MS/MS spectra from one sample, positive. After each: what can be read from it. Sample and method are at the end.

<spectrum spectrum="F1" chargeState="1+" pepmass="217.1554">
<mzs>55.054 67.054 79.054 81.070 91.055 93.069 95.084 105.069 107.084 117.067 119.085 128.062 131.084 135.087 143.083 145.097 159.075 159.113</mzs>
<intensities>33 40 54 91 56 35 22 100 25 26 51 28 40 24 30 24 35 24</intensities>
<annotation>"C4H7+" "C5H7+" "C6H7+" "C6H9+" "C7H7+" "C7H9+" "C7H11+" "C8H9+" "C8H11+" "" "C9H11+" "" "" "" "" "" "" ""</annotation>
</spectrum>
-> The ion is C15H21O+. tR 32.4 min.

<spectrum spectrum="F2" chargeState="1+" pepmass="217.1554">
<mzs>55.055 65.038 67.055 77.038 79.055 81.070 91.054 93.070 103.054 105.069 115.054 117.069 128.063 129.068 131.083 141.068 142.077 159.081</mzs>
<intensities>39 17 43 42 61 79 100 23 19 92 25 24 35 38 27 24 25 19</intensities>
<annotation>"C4H7+" "C5H5+" "C5H7+" "C6H5+" "C6H7+" "C6H9+" "C7H7+" "C7H9+" "C8H7+" "C8H9+" "C9H7+" "C9H9+" "" "" "" "" "" "C11H11O+"</annotation>
</spectrum>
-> The ion is C15H21O+. tR 32.4 min.

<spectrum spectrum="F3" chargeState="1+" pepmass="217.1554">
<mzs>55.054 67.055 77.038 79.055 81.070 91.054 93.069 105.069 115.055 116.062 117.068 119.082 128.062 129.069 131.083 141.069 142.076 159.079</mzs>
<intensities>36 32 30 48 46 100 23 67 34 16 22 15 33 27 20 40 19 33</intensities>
<annotation>"C4H7+" "C5H7+" "C6H5+" "C6H7+" "C6H9+" "C7H7+" "C7H9+" "C8H9+" "C9H7+" "" "C9H9+" "" "" "" "" "" "" "C11H11O+"</annotation>
</spectrum>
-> The ion is C15H21O+. tR 32.4 min.

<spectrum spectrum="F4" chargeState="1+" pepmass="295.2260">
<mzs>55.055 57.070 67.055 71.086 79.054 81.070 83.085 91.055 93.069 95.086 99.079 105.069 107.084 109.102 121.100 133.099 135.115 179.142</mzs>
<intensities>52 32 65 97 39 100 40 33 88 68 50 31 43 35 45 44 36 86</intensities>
<annotation>"C4H7+" "C4H9+" "C5H7+" "C5H11+" "C6H7+" "C6H9+" "C6H11+" "C7H7+" "C7H9+" "C7H11+" "C6H11O+" "C8H9+" "C8H11+" "C8H13+" "" "" "C10H15+" "C12H19O+"</annotation>
</spectrum>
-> FA 18:3;O, C18H30O3, [M+H]+ (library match). Compound class: fatty acid. tR 32.5 min.

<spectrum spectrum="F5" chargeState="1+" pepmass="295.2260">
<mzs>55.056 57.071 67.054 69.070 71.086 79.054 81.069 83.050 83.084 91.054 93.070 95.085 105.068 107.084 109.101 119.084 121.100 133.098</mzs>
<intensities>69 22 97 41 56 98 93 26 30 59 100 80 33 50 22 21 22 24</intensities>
<annotation>"" "C4H9+" "C5H7+" "C5H9+" "C5H11+" "C6H7+" "C6H9+" "C5H7O+" "C6H11+" "C7H7+" "C7H9+" "C7H11+" "C8H9+" "C8H11+" "C8H13+" "C9H11+" "" ""</annotation>
</spectrum>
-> Likely formula C18H30O3 ([M+H]+, ion C18H31O3+). tR 32.5 min.

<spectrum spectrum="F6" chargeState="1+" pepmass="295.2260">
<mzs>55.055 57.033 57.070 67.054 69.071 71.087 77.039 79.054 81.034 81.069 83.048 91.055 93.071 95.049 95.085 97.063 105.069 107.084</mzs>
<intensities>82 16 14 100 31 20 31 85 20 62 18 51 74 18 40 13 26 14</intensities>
<annotation>"C4H7+" "C3H5O+" "C4H9+" "C5H7+" "" "C5H11+" "C6H5+" "C6H7+" "C5H5O+" "C6H9+" "C5H7O+" "C7H7+" "C7H9+" "C6H7O+" "C7H11+" "" "C8H9+" "C8H11+"</annotation>
</spectrum>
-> Likely formula C18H30O3 ([M+H]+, ion C18H31O3+). tR 32.5 min.

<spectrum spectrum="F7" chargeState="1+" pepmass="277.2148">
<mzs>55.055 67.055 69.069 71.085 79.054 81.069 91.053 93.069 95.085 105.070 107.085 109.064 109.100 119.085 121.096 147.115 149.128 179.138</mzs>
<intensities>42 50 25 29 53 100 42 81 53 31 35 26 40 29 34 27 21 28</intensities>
<annotation>"C4H7+" "C5H7+" "C5H9+" "C5H11+" "C6H7+" "C6H9+" "C7H7+" "C7H9+" "C7H11+" "C8H9+" "C8H11+" "C7H9O+" "C8H13+" "C9H11+" "" "C11H15+" "" ""</annotation>
</spectrum>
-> The ion is C18H29O2+. tR 32.5 min.

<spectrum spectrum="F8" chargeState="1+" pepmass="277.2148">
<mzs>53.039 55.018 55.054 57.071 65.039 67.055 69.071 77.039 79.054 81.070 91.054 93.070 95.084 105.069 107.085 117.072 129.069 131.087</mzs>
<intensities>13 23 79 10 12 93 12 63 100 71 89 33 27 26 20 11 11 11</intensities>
<annotation>"C4H5+" "C3H3O+" "C4H7+" "C4H9+" "C5H5+" "C5H7+" "" "C6H5+" "C6H7+" "C6H9+" "C7H7+" "C7H9+" "C7H11+" "C8H9+" "C8H11+" "" "" ""</annotation>
</spectrum>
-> The ion is C18H29O2+. tR 32.5 min.

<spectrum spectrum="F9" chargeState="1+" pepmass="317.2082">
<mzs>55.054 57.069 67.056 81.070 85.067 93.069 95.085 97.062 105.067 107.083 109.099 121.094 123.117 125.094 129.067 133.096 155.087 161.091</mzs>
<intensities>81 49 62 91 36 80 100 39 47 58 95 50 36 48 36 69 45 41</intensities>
<annotation>"C4H7+" "C4H9+" "" "C6H9+" "" "C7H9+" "C7H11+" "C4H10NaO+" "" "" "" "" "C9H15+" "C6H14NaO+" "" "" "" ""</annotation>
</spectrum>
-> The ion is C18H30NaO3+. Another ion of the same compound would help confirm this. tR 32.6 min.

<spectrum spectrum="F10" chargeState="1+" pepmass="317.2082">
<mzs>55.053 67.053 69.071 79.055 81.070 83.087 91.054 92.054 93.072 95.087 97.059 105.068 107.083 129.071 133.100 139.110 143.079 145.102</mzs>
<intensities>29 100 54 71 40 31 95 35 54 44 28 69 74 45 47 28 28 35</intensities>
<annotation>"C4H7+" "C5H7+" "C5H9+" "C6H7+" "C6H9+" "C6H11+" "C7H7+" "" "" "" "" "" "" "" "" "" "" ""</annotation>
</spectrum>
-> The ion is C18H30NaO3+. Another ion of the same compound would help confirm this. tR 32.6 min.

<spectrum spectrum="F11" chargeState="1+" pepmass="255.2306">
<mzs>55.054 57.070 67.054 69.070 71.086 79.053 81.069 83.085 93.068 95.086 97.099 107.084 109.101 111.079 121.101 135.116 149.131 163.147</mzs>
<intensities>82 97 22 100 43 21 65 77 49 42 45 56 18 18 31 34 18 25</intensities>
<annotation>"C4H7+" "C4H9+" "C5H7+" "C5H9+" "C5H11+" "C6H7+" "C6H9+" "C6H11+" "C7H9+" "C7H11+" "" "C8H11+" "C8H13+" "C7H11O+" "" "C10H15+" "" ""</annotation>
</spectrum>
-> The ion is C16H31O2+. Class: Fatty Acyls. tR 32.6 min.

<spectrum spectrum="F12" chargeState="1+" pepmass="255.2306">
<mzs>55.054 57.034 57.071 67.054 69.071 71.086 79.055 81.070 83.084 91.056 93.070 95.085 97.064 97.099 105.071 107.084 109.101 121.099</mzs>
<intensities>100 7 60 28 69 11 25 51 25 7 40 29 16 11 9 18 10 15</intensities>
<annotation>"C4H7+" "C3H5O+" "C4H9+" "C5H7+" "C5H9+" "C5H11+" "C6H7+" "C6H9+" "C6H11+" "" "C7H9+" "C7H11+" "C6H9O+" "C7H13+" "" "C8H11+" "C8H13+" ""</annotation>
</spectrum>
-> The ion is C16H31O2+. Class: Fatty Acyls. tR 32.6 min.

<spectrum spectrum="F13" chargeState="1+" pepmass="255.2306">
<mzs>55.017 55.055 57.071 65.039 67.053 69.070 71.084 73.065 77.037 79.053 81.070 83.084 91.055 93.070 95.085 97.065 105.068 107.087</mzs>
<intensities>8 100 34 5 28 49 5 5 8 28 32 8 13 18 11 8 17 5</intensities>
<annotation>"C3H3O+" "C4H7+" "" "C5H5+" "C5H7+" "C5H9+" "C5H11+" "C4H9O+" "C6H5+" "C6H7+" "C6H9+" "C6H11+" "C7H7+" "C7H9+" "C7H11+" "C6H9O+" "C8H9+" ""</annotation>
</spectrum>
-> Likely formula C16H30O2 ([M+H]+, ion C16H31O2+). Class: Fatty Acyls. tR 32.6 min.

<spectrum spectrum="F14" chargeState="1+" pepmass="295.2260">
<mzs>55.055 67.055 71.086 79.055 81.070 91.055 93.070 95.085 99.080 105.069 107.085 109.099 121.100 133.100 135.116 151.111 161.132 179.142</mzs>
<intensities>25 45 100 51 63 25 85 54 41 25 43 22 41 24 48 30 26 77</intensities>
<annotation>"C4H7+" "C5H7+" "C5H11+" "C6H7+" "C6H9+" "C7H7+" "C7H9+" "C7H11+" "C6H11O+" "C8H9+" "C8H11+" "C8H13+" "" "" "C10H15+" "C10H15O+" "C12H17+" "C12H19O+"</annotation>
</spectrum>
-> FA 18:3;O, C18H30O3, [M+H]+ (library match). Compound class: fatty acid. tR 32.6 min.

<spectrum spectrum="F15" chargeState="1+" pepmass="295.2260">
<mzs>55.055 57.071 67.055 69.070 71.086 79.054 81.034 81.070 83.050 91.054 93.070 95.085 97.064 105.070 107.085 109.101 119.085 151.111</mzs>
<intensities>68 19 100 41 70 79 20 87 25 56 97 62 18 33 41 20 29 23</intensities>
<annotation>"C4H7+" "C4H9+" "C5H7+" "C5H9+" "C5H11+" "C6H7+" "C5H5O+" "C6H9+" "C5H7O+" "C7H7+" "C7H9+" "C7H11+" "C6H9O+" "C8H9+" "C8H11+" "C8H13+" "C9H11+" "C10H15O+"</annotation>
</spectrum>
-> Likely formula C18H30O3 ([M+H]+, ion C18H31O3+). tR 32.6 min.

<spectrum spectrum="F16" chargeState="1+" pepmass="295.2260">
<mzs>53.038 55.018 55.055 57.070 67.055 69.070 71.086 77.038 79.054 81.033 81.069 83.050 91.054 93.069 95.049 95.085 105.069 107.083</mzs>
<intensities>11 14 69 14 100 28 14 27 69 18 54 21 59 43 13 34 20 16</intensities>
<annotation>"C4H5+" "C3H3O+" "C4H7+" "C4H9+" "C5H7+" "C5H9+" "C5H11+" "C6H5+" "C6H7+" "C5H5O+" "C6H9+" "C5H7O+" "C7H7+" "C7H9+" "C6H7O+" "C7H11+" "C8H9+" ""</annotation>
</spectrum>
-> Likely formula C18H30O3 ([M+H]+, ion C18H31O3+). tR 32.6 min.

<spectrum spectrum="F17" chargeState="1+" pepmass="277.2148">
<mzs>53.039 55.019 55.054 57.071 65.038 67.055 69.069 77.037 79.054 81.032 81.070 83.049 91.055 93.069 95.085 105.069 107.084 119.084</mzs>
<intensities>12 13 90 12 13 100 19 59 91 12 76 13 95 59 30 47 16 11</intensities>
<annotation>"C4H5+" "" "C4H7+" "C4H9+" "C5H5+" "C5H7+" "C5H9+" "C6H5+" "C6H7+" "C5H5O+" "C6H9+" "C5H7O+" "C7H7+" "C7H9+" "C7H11+" "C8H9+" "" ""</annotation>
</spectrum>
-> The ion is C16H30NaO2+. Another ion of the same compound would help confirm this. tR 32.6 min.

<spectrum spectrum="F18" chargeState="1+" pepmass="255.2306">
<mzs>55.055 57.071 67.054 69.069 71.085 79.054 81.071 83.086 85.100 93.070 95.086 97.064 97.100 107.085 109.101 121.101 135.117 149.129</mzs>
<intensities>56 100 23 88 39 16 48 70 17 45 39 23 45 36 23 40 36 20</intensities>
<annotation>"C4H7+" "C4H9+" "C5H7+" "C5H9+" "C5H11+" "C6H7+" "C6H9+" "C6H11+" "C6H13+" "C7H9+" "C7H11+" "C6H9O+" "C7H13+" "C8H11+" "C8H13+" "" "C10H15+" ""</annotation>
</spectrum>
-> The ion is C16H31O2+. Class: Fatty Acyls. tR 32.7 min.

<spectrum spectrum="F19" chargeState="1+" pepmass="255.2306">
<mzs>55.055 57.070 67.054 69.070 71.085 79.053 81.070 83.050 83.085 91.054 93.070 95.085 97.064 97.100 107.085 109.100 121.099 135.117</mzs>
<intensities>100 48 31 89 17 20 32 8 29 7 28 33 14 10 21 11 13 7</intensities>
<annotation>"C4H7+" "C4H9+" "C5H7+" "C5H9+" "C5H11+" "C6H7+" "C6H9+" "" "C6H11+" "C7H7+" "C7H9+" "C7H11+" "C6H9O+" "C7H13+" "C8H11+" "C8H13+" "" "C10H15+"</annotation>
</spectrum>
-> The ion is C16H31O2+. Class: Fatty Acyls. tR 32.7 min.

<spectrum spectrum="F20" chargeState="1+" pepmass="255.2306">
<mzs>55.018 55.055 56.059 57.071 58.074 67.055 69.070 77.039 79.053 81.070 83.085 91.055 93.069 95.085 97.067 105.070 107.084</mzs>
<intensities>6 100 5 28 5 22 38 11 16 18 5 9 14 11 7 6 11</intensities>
<annotation>"C3H3O+" "C4H7+" "" "C4H9+" "" "C5H7+" "C5H9+" "C6H5+" "C6H7+" "C6H9+" "C6H11+" "C7H7+" "C7H9+" "C7H11+" "" "C8H9+" "C8H11+"</annotation>
</spectrum>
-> Likely formula C16H30O2 ([M+H]+, ion C16H31O2+). Class: Fatty Acyls. tR 32.7 min.

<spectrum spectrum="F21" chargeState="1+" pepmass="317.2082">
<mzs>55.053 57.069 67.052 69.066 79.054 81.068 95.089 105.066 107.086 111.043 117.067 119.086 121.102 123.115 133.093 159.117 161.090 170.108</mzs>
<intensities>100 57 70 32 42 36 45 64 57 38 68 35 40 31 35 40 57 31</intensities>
<annotation>"C4H7+" "C4H9+" "" "" "C6H7+" "" "" "" "C8H11+" "C6H7O2+" "" "C9H11+" "" "" "" "C12H15+" "" ""</annotation>
</spectrum>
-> The ion is C18H30NaO3+. Another ion of the same compound would help confirm this. tR 32.7 min.

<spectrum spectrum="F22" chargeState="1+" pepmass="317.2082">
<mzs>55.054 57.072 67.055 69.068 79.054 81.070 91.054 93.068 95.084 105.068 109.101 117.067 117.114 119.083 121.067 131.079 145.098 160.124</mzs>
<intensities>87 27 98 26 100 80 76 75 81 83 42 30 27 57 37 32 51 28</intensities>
<annotation>"C4H7+" "" "C5H7+" "C5H9+" "C6H7+" "C6H9+" "C7H7+" "" "" "" "C8H13+" "" "" "" "" "" "" ""</annotation>
</spectrum>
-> The ion is C18H30NaO3+. Another ion of the same compound would help confirm this. tR 32.7 min.

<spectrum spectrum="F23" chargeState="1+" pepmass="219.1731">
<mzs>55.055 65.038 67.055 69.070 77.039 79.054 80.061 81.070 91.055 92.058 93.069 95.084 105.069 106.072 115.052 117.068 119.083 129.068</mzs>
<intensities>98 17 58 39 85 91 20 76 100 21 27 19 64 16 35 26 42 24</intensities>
<annotation>"C4H7+" "C5H5+" "C5H7+" "C5H9+" "C6H5+" "C6H7+" "" "C6H9+" "C7H7+" "" "C7H9+" "C7H11+" "C8H9+" "" "" "C9H9+" "" ""</annotation>
</spectrum>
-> The ion is C15H23O+. Class: Prenol lipids. tR 32.7 min.

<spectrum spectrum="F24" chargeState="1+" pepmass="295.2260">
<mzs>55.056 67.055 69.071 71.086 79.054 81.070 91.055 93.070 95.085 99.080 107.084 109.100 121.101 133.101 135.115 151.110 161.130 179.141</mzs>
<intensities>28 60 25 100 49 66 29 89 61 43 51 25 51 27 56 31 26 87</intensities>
<annotation>"" "C5H7+" "C5H9+" "C5H11+" "C6H7+" "C6H9+" "C7H7+" "C7H9+" "C7H11+" "C6H11O+" "C8H11+" "C8H13+" "" "" "C10H15+" "C10H15O+" "C12H17+" "C12H19O+"</annotation>
</spectrum>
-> C18H30O3, seen as [M+H]+: FA 18:3;O. Belongs to fatty acid. tR 32.7 min.

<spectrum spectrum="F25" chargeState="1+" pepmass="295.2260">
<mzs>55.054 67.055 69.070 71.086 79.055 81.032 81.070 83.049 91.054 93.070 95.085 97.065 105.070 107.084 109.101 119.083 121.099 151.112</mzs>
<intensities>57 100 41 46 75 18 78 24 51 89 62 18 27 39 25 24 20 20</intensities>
<annotation>"C4H7+" "C5H7+" "C5H9+" "C5H11+" "C6H7+" "C5H5O+" "C6H9+" "C5H7O+" "C7H7+" "C7H9+" "C7H11+" "C6H9O+" "C8H9+" "C8H11+" "C8H13+" "C9H11+" "" "C10H15O+"</annotation>
</spectrum>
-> Likely formula C18H30O3 ([M+H]+, ion C18H31O3+). tR 32.7 min.

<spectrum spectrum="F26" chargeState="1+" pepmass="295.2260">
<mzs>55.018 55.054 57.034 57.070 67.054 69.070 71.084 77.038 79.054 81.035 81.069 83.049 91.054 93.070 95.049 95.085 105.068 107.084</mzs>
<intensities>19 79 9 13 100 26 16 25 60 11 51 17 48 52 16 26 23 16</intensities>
<annotation>"C3H3O+" "C4H7+" "C3H5O+" "C4H9+" "C5H7+" "C5H9+" "C5H11+" "C6H5+" "C6H7+" "" "C6H9+" "C5H7O+" "C7H7+" "C7H9+" "C6H7O+" "C7H11+" "C8H9+" "C8H11+"</annotation>
</spectrum>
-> Likely formula C18H30O3 ([M+H]+, ion C18H31O3+). tR 32.7 min.

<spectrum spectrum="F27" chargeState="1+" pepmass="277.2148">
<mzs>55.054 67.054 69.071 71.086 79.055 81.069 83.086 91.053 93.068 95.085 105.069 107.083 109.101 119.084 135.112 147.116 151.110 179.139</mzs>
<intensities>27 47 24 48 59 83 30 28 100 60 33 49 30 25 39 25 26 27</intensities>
<annotation>"C4H7+" "C5H7+" "" "C5H11+" "C6H7+" "C6H9+" "C6H11+" "C7H7+" "C7H9+" "C7H11+" "C8H9+" "" "C8H13+" "C9H11+" "" "C11H15+" "C10H15O+" ""</annotation>
</spectrum>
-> The ion is C18H29O2+. tR 32.7 min.

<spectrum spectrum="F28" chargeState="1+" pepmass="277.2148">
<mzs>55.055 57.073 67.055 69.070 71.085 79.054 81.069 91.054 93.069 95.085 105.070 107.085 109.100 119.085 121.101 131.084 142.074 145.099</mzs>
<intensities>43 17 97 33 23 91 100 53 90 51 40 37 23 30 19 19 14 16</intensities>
<annotation>"C4H7+" "" "C5H7+" "C5H9+" "C5H11+" "C6H7+" "C6H9+" "C7H7+" "C7H9+" "C7H11+" "C8H9+" "C8H11+" "C8H13+" "C9H11+" "" "" "" ""</annotation>
</spectrum>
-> The ion is C18H29O2+. tR 32.8 min.

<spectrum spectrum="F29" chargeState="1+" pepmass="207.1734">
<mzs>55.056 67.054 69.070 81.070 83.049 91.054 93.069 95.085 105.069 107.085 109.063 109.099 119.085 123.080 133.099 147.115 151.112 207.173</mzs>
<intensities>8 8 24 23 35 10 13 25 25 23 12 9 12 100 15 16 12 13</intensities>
<annotation>"" "C5H7+" "C5H9+" "C6H9+" "C5H7O+" "C7H7+" "C7H9+" "C7H11+" "C8H9+" "C8H11+" "C7H9O+" "C8H13+" "C9H11+" "C8H11O+" "" "C11H15+" "C10H15O+" "C14H23O+ (precursor)"</annotation>
</spectrum>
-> The ion is C14H23O+. tR 32.8 min.

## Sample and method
Sample origin: Sarcandra hainanensis
Instrument: 6520B Q-TOF LC/MS
Material: plant extract
Data set: UPLC-MS/MS data of Sarcandra hainanensis extract
